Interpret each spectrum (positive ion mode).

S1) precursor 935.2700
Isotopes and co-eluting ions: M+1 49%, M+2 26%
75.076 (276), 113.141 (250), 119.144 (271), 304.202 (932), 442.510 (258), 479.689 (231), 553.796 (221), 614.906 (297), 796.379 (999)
Not annotated. tR 7.9 min. CE 30.

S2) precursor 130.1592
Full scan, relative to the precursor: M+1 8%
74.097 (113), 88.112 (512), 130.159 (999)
Main product ions: 88.112 C5H14N+, 74.097 C4H12N+. The ion is C8H20N+. Estimated probability 1.00. tR 8.0 min. CE 30.

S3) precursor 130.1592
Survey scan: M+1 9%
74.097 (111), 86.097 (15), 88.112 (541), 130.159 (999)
Fragment formulas: 88.112 C5H14N+, 74.097 C4H12N+. The ion is C8H20N+. Class: Organonitrogen compounds. Estimated probability 1.00. tR 8.0 min. CE 30.

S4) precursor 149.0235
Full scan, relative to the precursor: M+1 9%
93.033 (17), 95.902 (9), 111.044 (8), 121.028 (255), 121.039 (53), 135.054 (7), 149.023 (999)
Main product ions: 121.028 C7H5O2+, 93.033 C6H5O+. The ion is C8H5O3+. Estimated probability 1.00. tR 8.0 min. CE 30.

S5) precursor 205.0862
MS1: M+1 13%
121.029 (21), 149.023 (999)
The ion is C12H13O3+. Estimated probability 0.97. tR 8.0 min. CE 30.

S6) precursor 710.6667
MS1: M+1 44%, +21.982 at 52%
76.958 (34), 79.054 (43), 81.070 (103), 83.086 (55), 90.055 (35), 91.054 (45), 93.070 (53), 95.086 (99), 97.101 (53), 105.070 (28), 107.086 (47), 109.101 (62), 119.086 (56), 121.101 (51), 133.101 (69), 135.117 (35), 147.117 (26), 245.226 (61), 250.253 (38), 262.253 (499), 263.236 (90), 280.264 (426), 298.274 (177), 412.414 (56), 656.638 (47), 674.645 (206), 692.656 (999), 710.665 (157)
Fragment formulas: 692.656 C44H86NO4+, 674.645 C44H84NO3+, 280.264 C18H34NO+, 262.253 C18H32N+. Ion C44H88NO5+, likely [M+H]+ of C44H87NO5; structure open. Class: Sphingolipids. Estimated probability 0.99. tR 7.9 min. CE 30.

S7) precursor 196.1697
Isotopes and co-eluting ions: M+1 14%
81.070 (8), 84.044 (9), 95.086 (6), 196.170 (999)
Peaks explained: 95.086 C7H11+, 84.044 C4H6NO+, 81.070 C6H9+. The ion is C12H22NO+. Estimated probability 1.00. tR 7.9 min. CE 30.

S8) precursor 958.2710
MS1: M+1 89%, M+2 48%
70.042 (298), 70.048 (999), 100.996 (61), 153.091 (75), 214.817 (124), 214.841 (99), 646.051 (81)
Unassigned. tR 8.0 min. CE 30.

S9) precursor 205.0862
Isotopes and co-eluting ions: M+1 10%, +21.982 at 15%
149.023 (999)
The ion is C12H13O3+. Possibly formed in the source. Estimated probability 0.97. tR 7.9 min. CE 30.

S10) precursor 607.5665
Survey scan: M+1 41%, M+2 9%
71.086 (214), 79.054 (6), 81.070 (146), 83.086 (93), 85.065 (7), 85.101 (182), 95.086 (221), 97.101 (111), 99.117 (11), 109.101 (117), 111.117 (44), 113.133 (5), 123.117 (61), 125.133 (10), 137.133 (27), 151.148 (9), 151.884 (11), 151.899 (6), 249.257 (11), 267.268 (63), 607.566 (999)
Fragment formulas: 95.086 C7H11+, 71.086 C5H11+. The ion is C39H75O4+. Estimated probability 1.00. tR 8.0 min. CE 30.

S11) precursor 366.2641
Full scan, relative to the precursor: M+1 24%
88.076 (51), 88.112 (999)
Main product ions: 88.112 C5H14N+, 88.076 C4H10NO+. Tentative composition C21H36NO4+. Estimated probability 0.74. tR 7.9 min. CE 30.

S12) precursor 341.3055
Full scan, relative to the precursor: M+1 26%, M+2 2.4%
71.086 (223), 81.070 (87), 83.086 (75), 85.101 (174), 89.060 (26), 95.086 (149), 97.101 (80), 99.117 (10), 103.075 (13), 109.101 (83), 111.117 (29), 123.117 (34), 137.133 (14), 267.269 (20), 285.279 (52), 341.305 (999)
Fragment formulas: 85.101 C6H13+, 71.086 C5H11+. The ion is C21H41O3+. Estimated probability 1.00. tR 8.1 min. CE 30.

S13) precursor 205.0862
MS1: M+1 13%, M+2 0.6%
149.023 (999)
The ion is C12H13O3+. Estimated probability 0.96. tR 8.0 min. CE 30.

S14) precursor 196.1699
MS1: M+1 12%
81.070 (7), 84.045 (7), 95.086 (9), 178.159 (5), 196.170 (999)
Peaks explained: 95.086 C7H11+, 84.045 C4H6NO+. The ion is C12H22NO+. Estimated probability 0.99. tR 8.0 min. CE 30.

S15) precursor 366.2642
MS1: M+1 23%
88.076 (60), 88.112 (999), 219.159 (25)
Assigned ions: 88.112 C5H14N+, 88.076 C4H10NO+. Tentative composition C21H36NO4+. Estimated probability 0.74. tR 8.0 min. CE 30.

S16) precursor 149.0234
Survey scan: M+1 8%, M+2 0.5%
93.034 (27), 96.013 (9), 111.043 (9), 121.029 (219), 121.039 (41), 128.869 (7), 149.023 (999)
Assigned ions: 121.029 C7H5O2+, 93.034 C6H5O+. The ion is C8H5O3+. Estimated probability 1.00. tR 7.9 min. CE 30.

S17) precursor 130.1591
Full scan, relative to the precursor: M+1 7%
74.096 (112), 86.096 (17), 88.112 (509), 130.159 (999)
Fragments: 88.112 C5H14N+, 74.096 C4H12N+. The ion is C8H20N+. Estimated probability 1.00. tR 7.9 min. CE 30.

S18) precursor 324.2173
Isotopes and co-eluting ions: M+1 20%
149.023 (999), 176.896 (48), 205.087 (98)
The ion is C18H30NO4+. Class: Benzene and substituted derivatives. Estimated probability 0.92. tR 8.0 min. CE 30.
Structure candidates for C18H26O4 [M+NH4]+, most likely first: Dipentyl phthalate, CCCCCOC(=O)c1ccccc1C(=O)OCCCCC, p=0.10; something else, p=0.90

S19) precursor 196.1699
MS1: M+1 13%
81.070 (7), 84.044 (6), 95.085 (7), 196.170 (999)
Main product ions: 95.085 C7H11+, 84.044 C4H6NO+, 81.070 C6H9+. The ion is C12H22NO+. Estimated probability 1.00. tR 8.0 min. CE 30.

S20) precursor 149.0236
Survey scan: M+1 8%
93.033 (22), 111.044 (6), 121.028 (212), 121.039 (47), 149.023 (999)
Main product ions: 121.028 C7H5O2+, 93.033 C6H5O+. The ion is C8H5O3+. Estimated probability 1.00. tR 8.0 min. CE 30.

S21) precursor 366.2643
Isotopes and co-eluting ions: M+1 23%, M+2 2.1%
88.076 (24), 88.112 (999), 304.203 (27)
Tentative composition C21H36NO4+. Estimated probability 0.74. tR 8.1 min. CE 30.

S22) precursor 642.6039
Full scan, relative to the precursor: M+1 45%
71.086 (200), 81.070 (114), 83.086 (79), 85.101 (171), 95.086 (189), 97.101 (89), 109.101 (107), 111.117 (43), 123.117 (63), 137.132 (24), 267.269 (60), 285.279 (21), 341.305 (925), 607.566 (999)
Peaks explained: 607.566 C39H75O4+, 341.305 C21H41O3+. DG 18:0_18:0, C39H76O5, [M+NH4]+; diacylglycerol by its class-specific fragments. tR 8.0 min. CE 30.

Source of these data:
Organism: Arabidopsis thaliana
MS platform: Thermo Q Exactive HF hybrid Orbitrap
Run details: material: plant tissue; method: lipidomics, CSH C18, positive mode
Project: Arabidopsis Nit1 knockout metabolomics
